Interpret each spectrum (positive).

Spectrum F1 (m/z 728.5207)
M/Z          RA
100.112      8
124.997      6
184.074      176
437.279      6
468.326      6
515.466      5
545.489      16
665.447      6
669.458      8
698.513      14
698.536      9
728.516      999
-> Lipid: PC 32:3 (C40H74NO8P, [M+H]+). Elutes at 5.1 min.
Peak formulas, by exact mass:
100.112 C6H14N+
184.074 C5H15NO4P+
698.513 C39H73NO7P+
728.516 C40H75NO8P+ precursor

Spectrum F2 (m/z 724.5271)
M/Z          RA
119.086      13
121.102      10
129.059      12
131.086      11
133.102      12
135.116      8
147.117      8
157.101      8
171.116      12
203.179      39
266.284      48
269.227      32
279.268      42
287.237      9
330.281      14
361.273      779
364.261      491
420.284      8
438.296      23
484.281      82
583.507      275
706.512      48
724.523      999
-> [M+H]+ of PE O-36:5, C41H74NO7P; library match, given at the level the spectrum supports. (ether phosphatidylethanolamine). Elutes at 6.6 min.
Peak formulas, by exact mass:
119.086 C9H11+
121.102 C9H13+
131.086 C10H11+
133.102 C10H13+
135.116 C10H15+
147.117 C11H15+
157.101 C12H13+
203.179 C15H23+
266.284 C18H36N+
269.227 C20H29+
279.268 C19H35O+
287.237 C20H31O+
330.281 C22H36NO+
361.273 C23H37O3+
364.261 C18H39NO4P+
438.296 C21H45NO6P+
484.281 C25H43NO6P+
583.507 C39H67O3+
724.523 C41H75NO7P+ precursor

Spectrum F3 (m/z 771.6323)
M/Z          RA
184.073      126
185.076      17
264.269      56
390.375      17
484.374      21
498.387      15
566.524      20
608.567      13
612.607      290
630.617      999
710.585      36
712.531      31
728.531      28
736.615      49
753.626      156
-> Composition C44H88N2O6P+; not identified further. Likely class: Organic phosphoric acids and derivatives. Confidence 0.99. Elutes at 7.8 min.
Peak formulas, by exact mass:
184.073 C5H15NO4P+
264.269 C18H34N+
612.607 C42H78NO+
630.617 C42H80NO2+
753.626 C44H86N2O5P+

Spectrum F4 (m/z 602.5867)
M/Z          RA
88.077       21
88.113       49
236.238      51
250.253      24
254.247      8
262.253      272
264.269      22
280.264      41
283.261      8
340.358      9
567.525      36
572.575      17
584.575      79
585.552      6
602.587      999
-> Composition C40H76NO2+; not identified further. Confidence 1.00. Elutes at 8.1 min.
Peak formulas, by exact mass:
88.113 C5H14N+
236.238 C16H30N+
250.253 C17H32N+
262.253 C18H32N+
264.269 C18H34N+
280.264 C18H34NO+
572.575 C39H74NO+
584.575 C40H74NO+
602.587 C40H76NO2+ precursor

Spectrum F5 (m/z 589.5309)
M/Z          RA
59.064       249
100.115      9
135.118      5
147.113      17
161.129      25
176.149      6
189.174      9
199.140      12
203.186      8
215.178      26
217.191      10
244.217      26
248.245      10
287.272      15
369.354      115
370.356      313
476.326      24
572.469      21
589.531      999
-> Composition C37H69N2O3+; not identified further. This ion alone may not settle the call. Confidence 0.95. Elutes at 8.2 min.
Peak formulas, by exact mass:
147.113 C6H15N2O2+
161.129 C7H17N2O2+
287.272 C21H35+
369.354 C27H45+
589.531 C37H69N2O3+ precursor

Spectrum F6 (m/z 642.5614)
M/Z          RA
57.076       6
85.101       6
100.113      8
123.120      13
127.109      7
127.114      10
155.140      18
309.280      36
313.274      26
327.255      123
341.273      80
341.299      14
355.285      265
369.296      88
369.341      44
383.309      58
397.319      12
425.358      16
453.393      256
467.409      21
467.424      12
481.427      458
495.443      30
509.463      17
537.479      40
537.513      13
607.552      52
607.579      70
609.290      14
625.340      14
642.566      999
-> Best ion formula, uncertain: C38H76NO6+. Elutes at 8.5 min.
Peak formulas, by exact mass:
309.280 C20H37O2+
313.274 C19H37O3+
327.255 C19H35O4+
341.273 C23H35NO+•
355.285 C21H39O4+
453.393 C28H53O4+
467.409 C29H55O4+
481.427 C30H57O4+
495.443 C31H59O4+
642.566 C38H76NO6+ precursor

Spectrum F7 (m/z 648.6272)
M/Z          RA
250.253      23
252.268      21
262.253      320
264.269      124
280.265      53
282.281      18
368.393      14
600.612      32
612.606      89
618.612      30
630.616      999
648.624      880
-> Level 3: C42H81NO3 | [M+H]+ | Cer 42:2;O2 or isomer. Class: ceramide. Elutes at 8.6 min.
Peak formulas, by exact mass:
252.268 C17H34N+
264.269 C18H34N+
282.281 C18H36NO+
600.612 C41H78NO+
612.606 C42H78NO+
630.616 C42H80NO2+
648.624 C42H82NO3+ precursor

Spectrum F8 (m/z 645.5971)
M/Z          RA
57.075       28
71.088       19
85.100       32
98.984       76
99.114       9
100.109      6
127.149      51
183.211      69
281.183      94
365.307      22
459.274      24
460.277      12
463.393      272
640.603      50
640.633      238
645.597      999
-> C39H82O4P+; most likely C39H81O4P as [M+H]+. No structure assigned. Likely class: Organic phosphoric acids and derivatives. Confidence 0.91. Elutes at 9.2 min.
Peak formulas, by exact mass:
98.984 H4O4P+
127.149 C9H19+
183.211 C13H27+
463.393 C26H56O4P+
645.597 C39H82O4P+ precursor
Candidates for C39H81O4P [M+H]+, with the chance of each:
tritridecyl phosphate, CCCCCCCCCCCCCOP(=O)(OCCCCCCCCCCCCC)OCCCCCCCCCCCCC: 0.11
tris(10,10-dimethylundecyl) phosphate, CC(C)(C)CCCCCCCCCOP(=O)(OCCCCCCCCCC(C)(C)C)OCCCCCCCCCC(C)(C)C: 0.07
tris(11-methyldodecyl) phosphate, CC(C)CCCCCCCCCCOP(=O)(OCCCCCCCCCCC(C)C)OCCCCCCCCCCC(C)C: 0.07
tris(2,3,3-trimethyldecan-2-yl) phosphate, CCCCCCCC(C)(C)C(C)(C)OP(=O)(OC(C)(C)C(C)(C)CCCCCCC)OC(C)(C)C(C)(C)CCCCCCC: 0.04
none of these: 0.71

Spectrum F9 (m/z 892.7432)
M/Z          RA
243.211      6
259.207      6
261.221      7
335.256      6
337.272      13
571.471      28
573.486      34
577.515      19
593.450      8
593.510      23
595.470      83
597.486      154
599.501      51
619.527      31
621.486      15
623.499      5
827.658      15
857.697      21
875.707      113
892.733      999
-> Best ion formula, uncertain: C57H98NO6+. Elutes at 9.7 min.
Peak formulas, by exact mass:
261.221 C18H29O+
571.471 C37H63O4+
573.486 C37H65O4+
595.470 C39H63O4+
597.486 C39H65O4+
599.501 C39H67O4+
619.527 C39H71O5+
621.486 C41H65O4+
892.733 C57H98NO6+ precursor

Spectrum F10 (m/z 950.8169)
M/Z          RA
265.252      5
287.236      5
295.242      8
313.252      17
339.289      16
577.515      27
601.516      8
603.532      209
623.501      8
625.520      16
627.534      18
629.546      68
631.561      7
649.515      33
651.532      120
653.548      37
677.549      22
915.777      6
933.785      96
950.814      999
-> Composition C61H108NO6+; not identified further. Likely class: Glycerolipids. Confidence 1.00. Elutes at 10.4 min.
Peak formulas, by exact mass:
313.252 C22H33O+
339.289 C21H39O3+
603.532 C39H71O4+
625.520 C41H69O4+
627.534 C41H71O4+
651.532 C43H71O4+
653.548 C43H73O4+
677.549 C45H73O4+
950.814 C61H108NO6+ precursor

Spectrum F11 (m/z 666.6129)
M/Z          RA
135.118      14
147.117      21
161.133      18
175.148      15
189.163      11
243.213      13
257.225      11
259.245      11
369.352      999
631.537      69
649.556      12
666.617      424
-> Precursor ion composition C45H80NO2+; no structure assigned. Elutes at 13.3 min.
Peak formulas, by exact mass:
369.352 C27H45+
666.617 C45H80NO2+ precursor

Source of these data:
Organism: Homo sapiens
Method: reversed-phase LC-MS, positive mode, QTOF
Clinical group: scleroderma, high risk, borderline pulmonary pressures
Material: plasma
Treatment: peak exercise
Study: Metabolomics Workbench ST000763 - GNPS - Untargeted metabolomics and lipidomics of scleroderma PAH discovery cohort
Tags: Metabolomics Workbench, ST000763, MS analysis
